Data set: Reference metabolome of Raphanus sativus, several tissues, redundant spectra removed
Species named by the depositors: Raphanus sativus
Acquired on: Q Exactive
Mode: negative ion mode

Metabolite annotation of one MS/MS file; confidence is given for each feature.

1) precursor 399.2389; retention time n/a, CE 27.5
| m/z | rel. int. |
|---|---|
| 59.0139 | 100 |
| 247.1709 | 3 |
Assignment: The ion is C21H35O7-.
Fragment ions: 59.0139 C2H3O2-

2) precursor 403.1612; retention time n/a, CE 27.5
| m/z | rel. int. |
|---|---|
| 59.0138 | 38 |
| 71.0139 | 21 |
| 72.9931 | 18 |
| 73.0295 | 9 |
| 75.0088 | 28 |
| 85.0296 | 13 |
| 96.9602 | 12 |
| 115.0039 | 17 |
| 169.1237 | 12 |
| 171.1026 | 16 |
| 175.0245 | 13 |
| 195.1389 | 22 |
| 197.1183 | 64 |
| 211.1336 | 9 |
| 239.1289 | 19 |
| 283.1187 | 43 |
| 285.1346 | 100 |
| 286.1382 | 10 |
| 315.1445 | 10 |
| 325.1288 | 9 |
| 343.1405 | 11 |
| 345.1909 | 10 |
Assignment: The ion is C18H27O10-.
Fragment ions: 59.0138 C2H3O2- | 71.0139 C3H3O2- | 72.9931 C2HO3- | 73.0295 C3H5O2- | 75.0088 C2H3O3- | 85.0296 C4H5O2- | 115.0039 C4H3O4- | 169.1237 C10H17O2- | 171.1026 C9H15O3- | 175.0245 C6H7O6- | 195.1389 C12H19O2- | 197.1183 C11H17O3- | 211.1336 C12H19O3- | 239.1289 C13H19O4- | 283.1187 C14H19O6- | 285.1346 C14H21O6- | 343.1405 C16H23O8-

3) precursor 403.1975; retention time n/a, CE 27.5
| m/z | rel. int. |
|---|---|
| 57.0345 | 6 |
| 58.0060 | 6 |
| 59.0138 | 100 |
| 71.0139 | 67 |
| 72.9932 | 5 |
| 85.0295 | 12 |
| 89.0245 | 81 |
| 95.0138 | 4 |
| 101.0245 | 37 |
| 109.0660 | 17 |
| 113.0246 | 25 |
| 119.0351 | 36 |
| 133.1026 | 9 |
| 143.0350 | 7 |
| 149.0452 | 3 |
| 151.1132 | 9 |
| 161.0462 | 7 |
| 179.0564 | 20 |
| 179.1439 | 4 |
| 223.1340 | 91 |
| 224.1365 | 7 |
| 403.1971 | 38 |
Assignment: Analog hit: a known compound | CC1=C(COC2OC(CO)C(O)C(O)C2O)C(C(CO)C(=O)O)CC1 | [M-H]- | delta +42.0470 | +C3H6. Formula C19H32O9, [M-H]-. The link is tentative.
Fragment ions: 57.0345 C3H5O- | 59.0138 C2H3O2- | 71.0139 C3H3O2- | 72.9932 C2HO3- | 85.0295 C4H5O2- | 89.0245 C3H5O3- | 95.0138 C5H3O2- | 101.0245 C4H5O3- | 113.0246 C5H5O3- | 119.0351 C4H7O4- | 143.0350 C6H7O4- | 149.0452 C5H9O5- | 161.0462 C6H9O5- | 179.0564 C6H11O6- | 223.1340 C13H19O3- | 403.1971 C19H31O9- precursor

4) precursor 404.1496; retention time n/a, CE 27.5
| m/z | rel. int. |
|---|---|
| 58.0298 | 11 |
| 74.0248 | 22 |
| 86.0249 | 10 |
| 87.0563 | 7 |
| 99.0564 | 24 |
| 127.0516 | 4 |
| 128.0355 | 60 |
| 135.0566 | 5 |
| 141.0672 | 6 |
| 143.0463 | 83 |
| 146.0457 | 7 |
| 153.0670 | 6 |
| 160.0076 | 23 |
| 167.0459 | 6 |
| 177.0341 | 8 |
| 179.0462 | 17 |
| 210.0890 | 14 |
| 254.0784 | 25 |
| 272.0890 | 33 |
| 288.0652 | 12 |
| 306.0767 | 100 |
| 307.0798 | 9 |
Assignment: C16H26N3O7S-; most likely C16H27N3O7S as [M-H]-. No structure assigned.
Candidates for C16H27N3O7S [M-H]-, with the chance of each: 0.20 CCCC(CC=O)SCC(NC(=O)CCC(N)C(=O)O)C(=O)NCC(=O)O | 0.80 not listed
Fragment ions: 58.0298 C2H4NO- | 74.0248 C2H4NO2- | 86.0249 C3H4NO2- | 87.0563 C3H7N2O- | 99.0564 C4H7N2O- | 128.0355 C5H6NO3- | 135.0566 C7H7N2O- | 141.0672 C6H9N2O2- | 143.0463 C5H7N2O3- | 146.0457 C5H8NO4- | 153.0670 C7H9N2O2- | 160.0076 C5H6NO3S- | 167.0459 C7H7N2O3- | 179.0462 C8H7N2O3- | 210.0890 C9H12N3O3- | 254.0784 C10H12N3O5- | 272.0890 C10H14N3O6- | 306.0767 C10H16N3O6S-

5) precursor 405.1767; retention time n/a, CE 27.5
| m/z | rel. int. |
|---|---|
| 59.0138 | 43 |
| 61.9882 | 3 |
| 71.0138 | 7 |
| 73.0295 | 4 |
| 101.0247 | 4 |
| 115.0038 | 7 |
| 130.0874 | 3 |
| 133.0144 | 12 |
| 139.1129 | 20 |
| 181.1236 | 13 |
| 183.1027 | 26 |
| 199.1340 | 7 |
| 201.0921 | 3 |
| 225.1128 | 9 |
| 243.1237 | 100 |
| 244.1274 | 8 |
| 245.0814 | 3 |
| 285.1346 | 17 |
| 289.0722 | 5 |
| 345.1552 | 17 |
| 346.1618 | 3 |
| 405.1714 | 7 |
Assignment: The ion is C18H29O10-.
Fragment ions: 59.0138 C2H3O2- | 71.0138 C3H3O2- | 115.0038 C4H3O4- | 133.0144 C4H5O5- | 139.1129 C9H15O- | 181.1236 C11H17O2- | 183.1027 C10H15O3- | 199.1340 C11H19O3- | 225.1128 C12H17O4- | 243.1237 C12H19O5- | 285.1346 C14H21O6- | 289.0722 C15H13O6-

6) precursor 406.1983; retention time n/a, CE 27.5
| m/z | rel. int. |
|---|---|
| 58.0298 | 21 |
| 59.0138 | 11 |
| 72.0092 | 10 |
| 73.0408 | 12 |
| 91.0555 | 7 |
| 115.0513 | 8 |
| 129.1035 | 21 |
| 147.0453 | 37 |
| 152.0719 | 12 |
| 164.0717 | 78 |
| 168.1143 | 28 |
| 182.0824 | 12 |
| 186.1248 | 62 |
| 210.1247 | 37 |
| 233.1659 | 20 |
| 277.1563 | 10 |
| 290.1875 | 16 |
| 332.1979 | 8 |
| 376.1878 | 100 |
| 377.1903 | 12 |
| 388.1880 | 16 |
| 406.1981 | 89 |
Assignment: C20H28N3O6-; most likely C20H29N3O6 as [M-H]-. No structure assigned.
Fragment ions: 58.0298 C2H4NO- | 59.0138 C2H3O2- | 72.0092 C2H2NO2- | 73.0408 C2H5N2O- | 91.0555 C7H7- | 115.0513 C4H7N2O2- | 129.1035 C6H13N2O- | 147.0453 C9H7O2- | 152.0719 C8H10NO2- | 164.0717 C9H10NO2- | 168.1143 C8H14N3O- | 182.0824 C9H12NO3- | 186.1248 C8H16N3O2- | 210.1247 C10H16N3O2- | 233.1659 C14H21N2O- | 277.1563 C15H21N2O3- | 290.1875 C16H24N3O2- | 332.1979 C18H26N3O3- | 376.1878 C19H26N3O5- | 388.1880 C20H26N3O5- | 406.1981 C20H28N3O6- precursor

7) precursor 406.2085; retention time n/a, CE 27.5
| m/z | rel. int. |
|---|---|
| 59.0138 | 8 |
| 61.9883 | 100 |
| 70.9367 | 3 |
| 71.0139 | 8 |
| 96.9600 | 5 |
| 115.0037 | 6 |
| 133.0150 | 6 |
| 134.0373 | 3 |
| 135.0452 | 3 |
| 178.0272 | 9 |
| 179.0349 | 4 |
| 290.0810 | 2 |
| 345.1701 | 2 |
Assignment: Tentative composition C18H32NO9-.
Fragment ions: 59.0138 C2H3O2- | 71.0139 C3H3O2- | 115.0037 C4H3O4- | 133.0150 C4H5O5- | 179.0349 C9H7O4-

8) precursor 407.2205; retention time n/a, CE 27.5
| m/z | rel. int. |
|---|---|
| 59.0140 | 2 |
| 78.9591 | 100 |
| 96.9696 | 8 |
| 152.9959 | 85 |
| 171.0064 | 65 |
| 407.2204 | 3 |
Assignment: Lipid LPA 16:1 (C19H37O7P, [M-H]-); chains and positions are not fixed.
Fragment ions: 78.9591 O3P- | 96.9696 H2O4P- | 152.9959 C3H6O5P- | 171.0064 C3H8O6P- | 407.2204 C19H36O7P- precursor

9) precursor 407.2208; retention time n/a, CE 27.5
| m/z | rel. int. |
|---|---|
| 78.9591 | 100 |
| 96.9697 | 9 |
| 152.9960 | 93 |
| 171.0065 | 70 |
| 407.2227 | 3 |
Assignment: Lipid LPA 16:1 (C19H37O7P, [M-H]-); chains and positions are not fixed.
Fragment ions: 78.9591 O3P- | 96.9697 H2O4P- | 152.9960 C3H6O5P- | 171.0065 C3H8O6P- | 407.2227 C19H36O7P- precursor

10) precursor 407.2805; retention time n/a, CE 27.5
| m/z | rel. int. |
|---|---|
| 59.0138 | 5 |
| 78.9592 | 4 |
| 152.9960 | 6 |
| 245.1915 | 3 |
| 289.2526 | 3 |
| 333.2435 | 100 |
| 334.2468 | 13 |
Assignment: The ion is C24H39O5-.
Fragment ions: 59.0138 C2H3O2- | 333.2435 C21H33O3-

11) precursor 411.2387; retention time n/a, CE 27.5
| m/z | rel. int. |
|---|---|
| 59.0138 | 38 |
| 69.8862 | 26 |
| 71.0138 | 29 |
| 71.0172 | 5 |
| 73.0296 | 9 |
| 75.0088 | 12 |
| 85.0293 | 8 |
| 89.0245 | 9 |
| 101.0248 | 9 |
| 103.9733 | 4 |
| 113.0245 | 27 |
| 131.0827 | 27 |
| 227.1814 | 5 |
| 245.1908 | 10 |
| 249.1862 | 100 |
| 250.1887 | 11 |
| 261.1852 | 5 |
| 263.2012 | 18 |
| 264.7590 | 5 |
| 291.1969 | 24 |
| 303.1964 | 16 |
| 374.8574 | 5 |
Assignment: C22H35O7-; most likely C22H36O7 as [M-H]-. No structure assigned.
Fragment ions: 59.0138 C2H3O2- | 71.0138 C3H3O2- | 73.0296 C3H5O2- | 75.0088 C2H3O3- | 85.0293 C4H5O2- | 89.0245 C3H5O3- | 101.0248 C4H5O3- | 113.0245 C5H5O3- | 227.1814 C17H23- | 245.1908 C17H25O- | 249.1862 C16H25O2- | 291.1969 C18H27O3- | 303.1964 C19H27O3-

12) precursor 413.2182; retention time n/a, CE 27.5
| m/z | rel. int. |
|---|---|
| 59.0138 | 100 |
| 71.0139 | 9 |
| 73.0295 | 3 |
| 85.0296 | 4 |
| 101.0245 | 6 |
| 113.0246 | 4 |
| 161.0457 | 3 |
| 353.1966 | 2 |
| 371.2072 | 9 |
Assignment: The ion is C21H33O8-.
Fragment ions: 59.0138 C2H3O2- | 71.0139 C3H3O2- | 85.0296 C4H5O2- | 101.0245 C4H5O3-

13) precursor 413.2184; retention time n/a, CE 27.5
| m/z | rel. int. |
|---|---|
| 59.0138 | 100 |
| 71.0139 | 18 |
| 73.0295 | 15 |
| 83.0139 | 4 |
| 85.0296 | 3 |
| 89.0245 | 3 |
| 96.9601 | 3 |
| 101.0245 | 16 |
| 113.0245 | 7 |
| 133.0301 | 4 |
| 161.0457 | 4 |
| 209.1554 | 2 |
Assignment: The ion is C21H33O8-.
Fragment ions: 59.0138 C2H3O2- | 71.0139 C3H3O2- | 73.0295 C3H5O2- | 83.0139 C4H3O2- | 101.0245 C4H5O3- | 113.0245 C5H5O3-

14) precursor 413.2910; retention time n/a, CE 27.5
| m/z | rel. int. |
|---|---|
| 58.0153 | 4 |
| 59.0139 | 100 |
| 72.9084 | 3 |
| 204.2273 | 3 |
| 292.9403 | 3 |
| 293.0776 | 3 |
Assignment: C23H41O6-; most likely C23H42O6 as [M-H]-. No structure assigned.
Fragment ions: 59.0139 C2H3O2-

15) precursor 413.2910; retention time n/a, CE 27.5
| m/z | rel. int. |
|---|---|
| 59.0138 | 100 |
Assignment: C23H41O6-; most likely C23H42O6 as [M-H]-. No structure assigned.
Fragment ions: 59.0138 C2H3O2-

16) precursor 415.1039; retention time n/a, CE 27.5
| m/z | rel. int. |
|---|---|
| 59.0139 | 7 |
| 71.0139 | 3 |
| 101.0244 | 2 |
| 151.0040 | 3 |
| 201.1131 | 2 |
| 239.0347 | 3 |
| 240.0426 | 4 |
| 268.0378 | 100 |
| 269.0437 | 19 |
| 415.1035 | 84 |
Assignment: C21H19O9-; most likely C21H20O9 as [M-H]-. No structure assigned. Likely class: Flavonoids.
Candidates for C21H20O9 [M-H]-, with the chance of each: 0.35 CC1OC(Oc2ccc(-c3cc(=O)c4c(O)cc(O)cc4o3)cc2)C(O)C(O)C1O | 0.04 CC1OC(Oc2cc(O)c3c(=O)cc(-c4ccc(O)cc4)oc3c2)C(O)C(O)C1O | 0.61 not listed
Fragment ions: 59.0139 C2H3O2- | 268.0378 C15H8O5-• | 415.1035 C21H19O9- precursor

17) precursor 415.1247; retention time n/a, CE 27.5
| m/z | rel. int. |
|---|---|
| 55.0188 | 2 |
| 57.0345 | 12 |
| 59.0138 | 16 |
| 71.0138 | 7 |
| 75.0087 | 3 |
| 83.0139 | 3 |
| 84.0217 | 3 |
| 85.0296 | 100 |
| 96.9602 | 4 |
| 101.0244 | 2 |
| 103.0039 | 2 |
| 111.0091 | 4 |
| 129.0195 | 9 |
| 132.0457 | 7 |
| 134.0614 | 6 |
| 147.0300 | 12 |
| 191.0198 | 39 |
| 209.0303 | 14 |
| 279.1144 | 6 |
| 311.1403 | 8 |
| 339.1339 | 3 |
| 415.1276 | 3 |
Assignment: C18H23O11-; most likely C18H24O11 as [M-H]-. No structure assigned.
Fragment ions: 57.0345 C3H5O- | 59.0138 C2H3O2- | 71.0138 C3H3O2- | 85.0296 C4H5O2- | 111.0091 C5H3O3- | 129.0195 C5H5O4- | 147.0300 C5H7O5- | 191.0198 C6H7O7- | 209.0303 C6H9O8- | 415.1276 C18H23O11- precursor

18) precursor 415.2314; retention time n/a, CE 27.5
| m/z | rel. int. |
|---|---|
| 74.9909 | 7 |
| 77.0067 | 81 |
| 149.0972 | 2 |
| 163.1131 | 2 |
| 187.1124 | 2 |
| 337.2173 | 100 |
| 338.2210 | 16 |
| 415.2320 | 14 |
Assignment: The ion is C25H35O3S-.
Fragment ions: 74.9909 C2H3OS- | 77.0067 C2H5OS- | 337.2173 C23H29O2- | 415.2320 C25H35O3S- precursor

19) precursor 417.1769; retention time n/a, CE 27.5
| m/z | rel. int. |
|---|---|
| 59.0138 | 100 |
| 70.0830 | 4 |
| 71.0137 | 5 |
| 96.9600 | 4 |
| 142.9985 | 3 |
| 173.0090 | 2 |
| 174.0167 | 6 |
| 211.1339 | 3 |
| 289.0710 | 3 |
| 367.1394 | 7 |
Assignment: The ion is C19H29O10-.
Fragment ions: 59.0138 C2H3O2- | 71.0137 C3H3O2-

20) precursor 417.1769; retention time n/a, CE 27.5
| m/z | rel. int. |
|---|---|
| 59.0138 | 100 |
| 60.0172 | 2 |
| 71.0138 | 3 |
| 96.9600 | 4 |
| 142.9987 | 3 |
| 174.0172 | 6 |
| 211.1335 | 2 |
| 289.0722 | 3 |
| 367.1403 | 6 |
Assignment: The ion is C19H29O10-.
Fragment ions: 59.0138 C2H3O2- | 367.1403 C18H23O8-

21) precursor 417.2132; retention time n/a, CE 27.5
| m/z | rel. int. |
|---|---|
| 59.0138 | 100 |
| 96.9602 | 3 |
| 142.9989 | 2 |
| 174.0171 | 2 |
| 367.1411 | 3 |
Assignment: Formula only (level 4): ion C20H33O9-; adduct uncertain.
Fragment ions: 59.0138 C2H3O2-

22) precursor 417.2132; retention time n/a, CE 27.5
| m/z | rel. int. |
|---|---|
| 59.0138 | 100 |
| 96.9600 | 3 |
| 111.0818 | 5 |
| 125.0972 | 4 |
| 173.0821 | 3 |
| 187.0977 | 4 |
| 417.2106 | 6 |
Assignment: The ion is C20H33O9-.
Fragment ions: 59.0138 C2H3O2- | 111.0818 C7H11O- | 125.0972 C8H13O- | 187.0977 C9H15O4- | 417.2106 C20H33O9- precursor

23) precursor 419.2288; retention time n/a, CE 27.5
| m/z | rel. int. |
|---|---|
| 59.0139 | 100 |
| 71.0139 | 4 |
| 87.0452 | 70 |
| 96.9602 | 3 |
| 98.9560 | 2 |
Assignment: The ion is C20H35O9-.
Fragment ions: 59.0139 C2H3O2- | 71.0139 C3H3O2- | 87.0452 C4H7O2-

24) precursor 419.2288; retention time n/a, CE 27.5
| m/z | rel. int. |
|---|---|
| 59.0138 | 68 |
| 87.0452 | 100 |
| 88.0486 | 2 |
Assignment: The ion is C20H35O9-.
Fragment ions: 59.0138 C2H3O2- | 87.0452 C4H7O2-

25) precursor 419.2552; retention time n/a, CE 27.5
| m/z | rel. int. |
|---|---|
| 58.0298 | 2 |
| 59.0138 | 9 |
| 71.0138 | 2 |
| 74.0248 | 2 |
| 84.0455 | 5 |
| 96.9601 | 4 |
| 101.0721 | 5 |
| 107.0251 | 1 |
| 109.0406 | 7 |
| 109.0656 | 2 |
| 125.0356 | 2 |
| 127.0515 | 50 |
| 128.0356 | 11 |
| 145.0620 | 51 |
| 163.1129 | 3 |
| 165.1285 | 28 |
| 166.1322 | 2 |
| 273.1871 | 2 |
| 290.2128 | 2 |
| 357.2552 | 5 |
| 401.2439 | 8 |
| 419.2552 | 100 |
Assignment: C23H35N2O5-; most likely C23H36N2O5 as [M-H]-. No structure assigned. Likely class: Carboxylic acids and derivatives.
Fragment ions: 59.0138 C2H3O2- | 84.0455 C4H6NO- | 101.0721 C4H9N2O- | 109.0406 C5H5N2O- | 109.0656 C7H9O- | 125.0356 C5H5N2O2- | 127.0515 C5H7N2O2- | 128.0356 C5H6NO3- | 145.0620 C5H9N2O3- | 163.1129 C11H15O- | 165.1285 C11H17O- | 273.1871 C18H25O2- | 290.2128 C18H28NO2- | 357.2552 C22H33N2O2- | 419.2552 C23H35N2O5- precursor
